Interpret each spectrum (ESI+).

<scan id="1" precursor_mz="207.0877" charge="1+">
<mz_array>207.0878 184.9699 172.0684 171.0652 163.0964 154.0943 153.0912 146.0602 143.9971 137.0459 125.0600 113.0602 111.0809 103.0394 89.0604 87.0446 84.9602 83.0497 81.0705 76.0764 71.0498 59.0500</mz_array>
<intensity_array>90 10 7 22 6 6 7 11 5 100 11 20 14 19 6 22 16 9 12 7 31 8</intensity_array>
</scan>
C9H11N4O2+; most likely C9H10N4O2 as [M+H]+. No structure assigned. It comes off at 0.6 min.
Annotated peaks: 207.0878 C9H11N4O2+ precursor; 137.0459 C5H5N4O+ (loss of C4H6O); 125.0600 C7H9O2+ (loss of C2H2N4); 113.0602 C6H9O2+ (loss of C3H2N4); 111.0809 C7H11O+ (loss of C2N4O); 87.0446 C4H7O2+; 83.0497 C5H7O+; 81.0705 C6H9+; 71.0498 C4H7O+; 59.0500 C3H7O+

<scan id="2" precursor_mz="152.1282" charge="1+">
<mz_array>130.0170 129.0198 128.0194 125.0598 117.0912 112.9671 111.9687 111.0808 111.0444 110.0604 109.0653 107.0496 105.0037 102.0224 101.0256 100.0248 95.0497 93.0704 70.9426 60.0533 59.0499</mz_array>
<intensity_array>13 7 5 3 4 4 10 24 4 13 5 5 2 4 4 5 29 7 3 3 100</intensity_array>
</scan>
C6H18NO3+; most likely C6H14O3 as [M+NH4]+. No structure assigned. Class: Organooxygen compounds. It comes off at 0.6 min.
Annotated peaks: 117.0912 C6H13O2+ (loss of H2O + NH3); 59.0499 C3H7O+ (loss of C3H11NO2)
Possible structures for C6H14O3 [M+NH4]+ (probability): poly(propylene glycol) macromolecule, CC(O)COC(C)CO (0.11); 1,1'-oxydi-2-propanol, CC(O)COCC(C)O (0.07); not listed (0.82)

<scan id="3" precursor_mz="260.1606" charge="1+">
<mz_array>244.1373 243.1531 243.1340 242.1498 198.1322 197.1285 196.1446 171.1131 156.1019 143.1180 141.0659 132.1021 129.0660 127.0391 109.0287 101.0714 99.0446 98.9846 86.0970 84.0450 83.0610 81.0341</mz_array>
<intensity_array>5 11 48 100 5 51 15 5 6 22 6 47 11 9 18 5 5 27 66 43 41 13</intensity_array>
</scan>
C11H22N3O4+; most likely C11H21N3O4 as [M+H]+. No structure assigned. Class: Carboxylic acids and derivatives. It comes off at 0.6 min.
Annotated peaks: 243.1340 C11H19N2O4+ (loss of NH3); 242.1498 C11H20N3O3+ (loss of H2O); 197.1285 C10H17N2O2+ (loss of CH5NO2); 196.1446 C10H18N3O+ (loss of CH2O2 + H2O); 171.1131 C8H15N2O2+ (loss of C3H7NO2); 156.1019 C8H14NO2+; 143.1180 C7H15N2O+; 141.0659 C6H9N2O2+; 132.1021 C6H14NO2+; 129.0660 C5H9N2O2+; 127.0391 C6H7O3+; 109.0287 C6H5O2+; 101.0714 C4H9N2O+; 99.0446 C5H7O2+; 86.0970 C5H12N+; 84.0450 C4H6NO+; 83.0610 C4H7N2+; 81.0341 C5H5O+
Possible structures for C11H21N3O4 [M+H]+ (probability): Gln-Ile, CCC(C)C(NC(=O)C(N)CCC(N)=O)C(=O)O (0.10); Gln-Leu, CC(C)CC(NC(=O)C(N)CCC(N)=O)C(=O)O (0.06); not listed (0.84)

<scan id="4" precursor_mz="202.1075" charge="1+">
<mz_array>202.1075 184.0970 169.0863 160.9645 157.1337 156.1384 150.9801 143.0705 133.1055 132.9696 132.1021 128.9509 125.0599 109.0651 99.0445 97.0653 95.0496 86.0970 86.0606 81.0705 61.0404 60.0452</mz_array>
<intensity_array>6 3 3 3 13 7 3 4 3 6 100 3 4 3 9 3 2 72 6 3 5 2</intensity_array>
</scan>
Ion formula C9H16NO4+; adduct and structure open. Class: Carboxylic acids and derivatives. It comes off at 0.6 min.
Annotated peaks: 202.1075 C9H16NO4+ precursor; 143.0705 C7H11O3+ (loss of C2H5NO); 132.1021 C6H14NO2+ (loss of C3H2O2); 99.0445 C5H7O2+; 86.0970 C5H12N+; 86.0606 C4H8NO+

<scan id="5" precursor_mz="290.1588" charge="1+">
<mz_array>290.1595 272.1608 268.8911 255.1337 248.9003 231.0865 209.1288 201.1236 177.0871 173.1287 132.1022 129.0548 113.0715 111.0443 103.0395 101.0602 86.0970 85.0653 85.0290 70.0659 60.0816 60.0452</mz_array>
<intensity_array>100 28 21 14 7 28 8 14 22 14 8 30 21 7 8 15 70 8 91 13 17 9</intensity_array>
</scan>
acylcarnitine; CAR 6:1;O2; C13H23NO6; [M+H]+. It comes off at 0.6 min.
Annotated peaks: 290.1595 C13H24NO6+ precursor; 231.0865 C10H15O6+ (loss of C3H9N); 132.1022 C6H14NO2+; 129.0548 C6H9O3+; 111.0443 C6H7O2+; 103.0395 C4H7O3+; 101.0602 C5H9O2+; 86.0970 C5H12N+; 85.0653 C5H9O+; 85.0290 C4H5O2+; 70.0659 C4H8N+; 60.0816 C3H10N+; 60.0452 C2H6NO+

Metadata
Source: Homo sapiens
Instrument: Q Exactive
Study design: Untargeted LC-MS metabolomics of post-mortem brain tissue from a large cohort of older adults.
Material: brain tissue
Study: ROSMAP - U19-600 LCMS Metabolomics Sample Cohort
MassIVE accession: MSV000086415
